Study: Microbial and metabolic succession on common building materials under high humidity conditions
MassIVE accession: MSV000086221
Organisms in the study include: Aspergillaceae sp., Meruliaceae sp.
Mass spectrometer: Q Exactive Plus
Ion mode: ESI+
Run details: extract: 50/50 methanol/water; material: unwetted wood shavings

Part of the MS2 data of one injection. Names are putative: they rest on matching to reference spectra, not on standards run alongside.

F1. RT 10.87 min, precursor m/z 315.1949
strong (>30%): 149.0595 187.1115 [C13H15O+]
medium (5-30%): 105.0334 188.1150 199.1116 [C14H15O+] 227.1427 [C16H19O+ (loss of C4H8O2)] 269.1895 [C19H25O+ (loss of CH2O2)] 315.1948 [precursor]
weak (<5%): 81.0698 91.0540 95.0856 107.0856 131.0853 [C10H11+] 145.0645 [C10H9O+] 147.0803 [C10H11O+] 150.0627 157.0647 171.0800 [C12H11O+] 173.0961 [C12H13O+] 173.1323 [C13H17+] 209.1327 [C16H17+] 213.1275 [C15H17O+] 227.1778 251.1785 [C19H23+ (loss of CH2O2 + H2O)]
What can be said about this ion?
[M+H]+ of C20H26O3. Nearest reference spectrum 1,4a-dimethyl-9-oxo-7-propan-2-yl-3,4,10,10a-tetrahydro-2H-phenanthrene-1-carboxylic acid, CC(C)c1ccc2c(c1)C(=O)CC1C(C)(C(=O)O)CCCC21C; the fit is partial, so an isomer is as likely.

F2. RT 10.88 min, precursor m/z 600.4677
strong (>30%): 89.0596 [C4H9O2+] 133.0857 [C6H13O3+]
medium (5-30%): 57.0701 [C4H9+] 71.0855 [C5H11+] 85.1011 [C6H13+] 87.0440 177.1121 [C8H17O4+]
weak (<5%): 59.0492 69.0698 73.0646 [C4H9O+] 83.0856 110.8929 111.1166 114.8925 117.0913 [C6H13O2+] 133.9365 315.1942 349.2626 515.6106
Which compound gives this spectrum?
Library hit: Polidocanol; C30H62O10; [M+NH4]+; CCCCCCCCCCCCOCCOCCOCCOCCOCCOCCOCCOCCOCCO. Branching and double-bond position are not determined by this spectrum.

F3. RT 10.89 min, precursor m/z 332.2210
strong (>30%): 149.0594 [C9H9O2+] 187.1113 [C13H15O+] 315.1946 [C20H27O3+ (loss of NH3)]
medium (5-30%): 105.0333 [C7H5O+] 269.1892 [C19H25O+ (loss of CH5NO2)] 316.1979
weak (<5%): 67.0540 81.0696 95.0853 107.0851 109.1010 121.1009 123.1166 147.0799 148.1808 149.0951 149.9456 150.0627 188.1151 199.1113 227.1427 251.1788 279.2319
What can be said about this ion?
Ion formula C20H30NO3+; adduct and structure open. (p = 0.99)

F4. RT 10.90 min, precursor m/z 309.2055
strong (>30%): 89.0596 117.0545 [C5H9O3+] 193.1221 [C12H17O2+]
medium (5-30%): 55.0545 [C4H7+] 57.0699 [C4H9+] 63.0078 [CH3O3+] 71.0854 [C5H11+] 73.0647 [C4H9O+] 85.0282 [C4H5O2+] 85.1009 [C6H13+] 95.0853 [C7H11+] 109.1011 [C8H13+] 115.0389 [C5H7O3+] 118.0579 133.0861 151.0963 [C6H15O4+] 165.0910 [C10H13O2+] 175.1118 [C12H15O+] 179.1068 [C11H15O2+] 194.1255 207.1375 [C13H19O2+] 221.1171 [C13H17O3+ (loss of C5H12O)] 245.1905 [C17H25O+ (loss of CH2O2 + H2O)]
weak (<5%): 67.0543 [C5H7+] 81.0697 90.0624 133.1010 291.1938
What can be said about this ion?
Best ion formula, uncertain: C18H29O4+. (p = 0.90)

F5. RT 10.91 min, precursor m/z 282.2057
strong (>30%): 83.0490 [C5H7O+] 107.0854 [C8H11+] 205.1584 [C14H21O+ (loss of C2H7NO2)]
medium (5-30%): 79.0541 [C6H7+] 105.0696 [C8H9+] 187.1480 [C14H19+ (loss of C2H9NO3)] 206.1615 215.1426 [C15H19O+ (loss of CH9NO2)] 233.1531 [C15H21O2+ (loss of CH7NO)]
weak (<5%): 55.0544 81.0698 84.0523 93.0699 95.0854 99.0803 [C6H11O+] 108.0884 109.1013 121.1012 131.0856 145.1007 149.0962 159.1166 165.0909 177.0910 216.1467 229.1956 234.1578 241.1225
Which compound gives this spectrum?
Likely formula C16H24O3 ([M+NH4]+, ion C16H28NO3+). (p = 0.98).
Ranked candidates for C16H24O3 [M+NH4]+: 0.37 Dehydrojuvabione, COC(=O)C1=CCC(C(C)CC(=O)C=C(C)C)CC1; 0.63 none of these

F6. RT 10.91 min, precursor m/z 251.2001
strong (>30%): 83.0490 [C5H7O+] 95.0853 [C7H11+] 107.0853 [C8H11+] 135.1165 [C10H15+] 191.1790 [C14H23+ (loss of C2H4O2)] 219.1739 [C15H23O+ (loss of CH4O)]
medium (5-30%): 55.0543 [C4H7+] 67.0540 [C5H7+] 71.0853 [C5H11+] 79.0541 [C6H7+] 81.0697 [C6H9+] 91.0539 [C7H7+] 93.0697 [C7H9+] 105.0695 [C8H9+] 109.1010 [C8H13+] 121.1010 [C9H13+] 145.1007 149.0231 162.0994 192.1822 201.1633 [C15H21+ (loss of CH6O2)] 205.1582 [C14H21O+ (loss of C2H6O)] 251.2009 [precursor]
weak (<5%): 59.0492 [C3H7O+] 97.1010 131.0853 [C10H11+] 149.1322 215.1431
Identity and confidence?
Ion formula C16H27O2+; adduct and structure open. (p = 1.00)

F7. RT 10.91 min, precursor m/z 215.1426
strong (>30%): 215.1430 [precursor]
medium (5-30%): 95.0853 [C7H11+] 107.0860 [C8H11+] 131.0847 [C10H11+ (loss of C5H8O)] 133.9298 136.8196 145.1010 [C11H13+ (loss of C4H6O)] 159.1164 [C12H15+ (loss of C3H4O)] 202.2217
weak (<5%): 62.9065
Best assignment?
Ion formula C15H19O+; adduct and structure open. (p = 0.99).
Ranked candidates for C15H18O [M+H]+: 0.12 8-methyltricyclo[7.4.1.01,5]tetradeca-6,10,12-trien-14-one, CC1C=CC2CCCC23C=CC=CC1C3=O; 0.04 CC1(C)C=CC2=CCC=CC=C2C(=O)CC1; 0.84 none of these

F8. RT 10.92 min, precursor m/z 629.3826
strong (>30%): 187.1115 [C13H15O+] 315.1950 [C20H27O3+]
medium (5-30%): 89.0597 269.1898 [C19H25O+] 316.1979
weak (<5%): 57.0700 75.0261 87.0440 133.0859 188.1149 205.1593 227.1427 241.2155
What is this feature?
Ion formula C40H53O6+; adduct and structure open. (p = 0.96)

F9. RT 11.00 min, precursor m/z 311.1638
strong (>30%): 223.1116 [C16H15O+ (loss of C4H8O2)] 265.1584 [C19H21O+ (loss of CH2O2)] 283.1690 [C19H23O2+ (loss of CO)]
medium (5-30%): 145.1011 [C11H13+] 195.1165 [C15H15+] 222.1032 225.1271 [C16H17O+ (loss of C4H6O2)] 247.2054 266.1608 267.1757 [C19H23O+ (loss of CO2)] 284.1731 293.2106 311.1635 [precursor]
weak (<5%): 57.0699 67.0543 [C5H7+] 81.0696 93.0698 95.0854 109.1010 121.1011 194.1251 224.1176 226.1312 236.1556 237.1631 241.1231 251.1791 268.1800
Annotation?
Ion formula C20H23O3+; adduct and structure open. (p = 0.97)

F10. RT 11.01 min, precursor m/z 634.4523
strong (>30%): 89.0596 [C4H9O2+ (piece *CCOCCO)] 133.0857 [C6H13O3+ (piece *CCOCCOCCO)] 247.2051 [C17H27O+ (piece *CCOc1ccc(CCCCCCCCC)cc1)] 291.2312 [C19H31O2+ (piece *CCOCCOc1ccc(CCCCCCCCC)cc1)]
medium (5-30%): 57.0700 [C4H9+ (piece *CCCC)] 71.0854 [C5H11+ (piece *CCCCC)] 85.1010 [C6H13+ (piece *CCCCCC)] 87.0441 [C4H7O2+] 121.0646 [C8H9O+] 147.0801 [C10H11O+] 149.0962 [C10H13O+] 165.0909 [C10H13O2+] 317.2100
weak (<5%): 75.0259 93.0700 [C7H9+] 121.1010 131.0705 [C6H11O3+] 134.0890 135.0804 [C9H11O+] 163.1107 [C11H15O+] 177.1122 [C8H17O4+ (piece *CCOCCOCCOCCO)] 191.1064 [C12H15O2+] 193.1222 [C12H17O2+] 209.1169 [C12H17O3+] 248.2074 292.2333 318.2133 513.8087
Identity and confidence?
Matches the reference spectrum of Nonoxynol-9. Formula C33H60O10, ion [M+NH4]+, structure CCCCCCCCCc1ccc(OCCOCCOCCOCCOCCOCCOCCOCCOCCO)cc1. A positional isomer or stereoisomer could give the same spectrum.

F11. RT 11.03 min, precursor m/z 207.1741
strong (>30%): 57.0701 [C4H9+] 107.0854 [C8H11+]
medium (5-30%): 73.0648 [C4H9O+] 79.0542 [C6H7+] 85.0647 [C5H9O+] 91.0542 [C7H7+] 105.0698 [C8H9+] 133.1010 [C10H13+ (loss of C4H10O)] 189.1639 [C14H21+ (loss of H2O)] 207.1743 [precursor]
weak (<5%): 59.0494 [C3H7O+] 84.9593 108.0887 115.9639 119.0856
What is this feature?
Ion formula C14H23O+; adduct and structure open. (p = 1.00)

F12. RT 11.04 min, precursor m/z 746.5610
strong (>30%): 57.0701 [C4H9+] 89.0596 [C4H9O2+] 133.0858 [C6H13O3+]
medium (5-30%): 69.0699 [C5H9+] 71.0855 [C5H11+] 73.0646 [C4H9O+] 85.1010 [C6H13+] 87.0439 [C4H7O2+] 117.0909 [C6H13O2+] 177.1119 [C8H17O4+]
weak (<5%): 83.0854 97.1011 111.1166 131.0698
What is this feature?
Likely formula C37H76O13 ([M+NH4]+, ion C37H80NO13+). (p = 0.98).
Ranked candidates for C37H76O13 [M+NH4]+: 0.30 CCCCCCCCCCCCCOCCOCCOCCOCCOCCOCCOCCOCCOCCOCCOCCOCCO; 0.06 CC(C)CCCCCCCCCCOCCOCCOCCOCCOCCOCCOCCOCCOCCOCCOCCOCCO; 0.64 none of these
